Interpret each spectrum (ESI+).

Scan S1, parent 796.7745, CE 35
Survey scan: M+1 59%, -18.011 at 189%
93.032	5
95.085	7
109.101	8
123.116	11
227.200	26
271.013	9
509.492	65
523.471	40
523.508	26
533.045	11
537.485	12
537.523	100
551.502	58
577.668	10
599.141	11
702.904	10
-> Best ion formula, uncertain: C50H102NO5+. RT 787 s.
Peaks: 95.085 = C7H11+; 109.101 = C8H13+; 123.116 = C9H15+; 227.200 = C14H27O2+; 509.492 = C33H65O3+; 523.508 = C34H67O3+; 537.523 = C35H69O3+

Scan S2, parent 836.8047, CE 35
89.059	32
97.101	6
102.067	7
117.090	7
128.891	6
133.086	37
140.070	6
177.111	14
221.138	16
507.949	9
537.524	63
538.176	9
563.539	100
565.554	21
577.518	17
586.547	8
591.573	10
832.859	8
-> Likely formula C53H102O5 ([M+NH4]+, ion C53H106NO5+). Class: Glycerolipids. RT 818 s.
Peaks: 97.101 = C7H13+; 117.090 = C6H13O2+; 537.524 = C35H69O3+; 563.539 = C37H71O3+; 565.554 = C37H73O3+

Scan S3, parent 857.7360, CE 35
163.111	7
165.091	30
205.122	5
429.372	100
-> Ion formula C58H97O4+; adduct and structure open. This ion alone may not settle the call. RT 820 s.
Peaks: 163.111 = C11H15O+; 165.091 = C10H13O2+; 205.122 = C13H17O2+; 429.372 = C29H49O2+

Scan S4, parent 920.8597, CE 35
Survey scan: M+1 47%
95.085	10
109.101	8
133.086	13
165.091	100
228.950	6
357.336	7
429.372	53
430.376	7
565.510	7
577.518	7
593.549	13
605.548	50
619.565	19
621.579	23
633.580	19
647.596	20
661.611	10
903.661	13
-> Level 3: TG 55:1 | C58H110O6 | [M+NH4]+. Only the total of carbons and double bonds is known. RT 835 s.
Peaks: 95.085 = C7H11+; 109.101 = C8H13+; 165.091 = C10H13O2+; 357.336 = C22H45O3+; 429.372 = C29H49O2+; 577.518 = C37H69O4+; 593.549 = C38H73O4+; 605.548 = C39H73O4+; 619.565 = C40H75O4+; 621.579 = C40H77O4+; 633.580 = C41H77O4+; 647.596 = C42H79O4+; 661.611 = C43H81O4+

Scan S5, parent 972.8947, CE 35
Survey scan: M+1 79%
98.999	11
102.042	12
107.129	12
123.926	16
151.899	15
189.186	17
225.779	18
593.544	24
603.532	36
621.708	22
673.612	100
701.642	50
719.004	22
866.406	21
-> Lipid: TG 59:3 (C62H114O6, [M+NH4]+). RT 839 s.
Peaks: 603.532 = C39H71O4+; 673.612 = C44H81O4+; 701.642 = C46H85O4+

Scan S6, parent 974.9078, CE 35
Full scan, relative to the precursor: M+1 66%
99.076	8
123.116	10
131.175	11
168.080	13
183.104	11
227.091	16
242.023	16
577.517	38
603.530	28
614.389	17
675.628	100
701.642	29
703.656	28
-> [M+NH4]+ of TG 59:2, C62H116O6 (rule-based lipid annotation). RT 870 s.
Peaks: 123.116 = C9H15+; 168.080 = C12H10N+; 183.104 = C13H13N+•; 227.091 = C11H15O5+; 577.517 = C37H69O4+; 675.628 = C44H83O4+; 701.642 = C46H85O4+; 703.656 = C46H87O4+

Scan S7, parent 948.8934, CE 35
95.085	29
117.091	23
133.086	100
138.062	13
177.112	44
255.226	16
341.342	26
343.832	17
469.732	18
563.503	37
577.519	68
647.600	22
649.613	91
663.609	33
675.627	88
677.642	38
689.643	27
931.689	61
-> Best ion formula, uncertain: C60H118NO6+. RT 872 s.
Peaks: 95.085 = C7H11+; 117.091 = C6H13O2+; 563.503 = C36H67O4+; 577.519 = C37H69O4+; 649.613 = C42H81O4+; 675.627 = C44H83O4+; 677.642 = C44H85O4+; 689.643 = C45H85O4+

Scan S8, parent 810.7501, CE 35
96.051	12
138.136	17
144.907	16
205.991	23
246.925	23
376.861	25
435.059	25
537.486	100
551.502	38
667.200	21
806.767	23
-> Lipid: TG 47:0 (C50H96O6, [M+NH4]+). Only the total of carbons and double bonds is known. RT 892 s.
Peaks: 537.486 = C34H65O4+; 551.502 = C35H67O4+

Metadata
Sample origin: Homo sapiens
MS platform: Obitrap ID-X Tribrid
This injection: decomposition stage: Skeletonised; time: 219 days post-mortem; material: tibial bone; clinical group: deceased body donor; method: reversed-phase C18, positive ESI, lipidomics
Dataset: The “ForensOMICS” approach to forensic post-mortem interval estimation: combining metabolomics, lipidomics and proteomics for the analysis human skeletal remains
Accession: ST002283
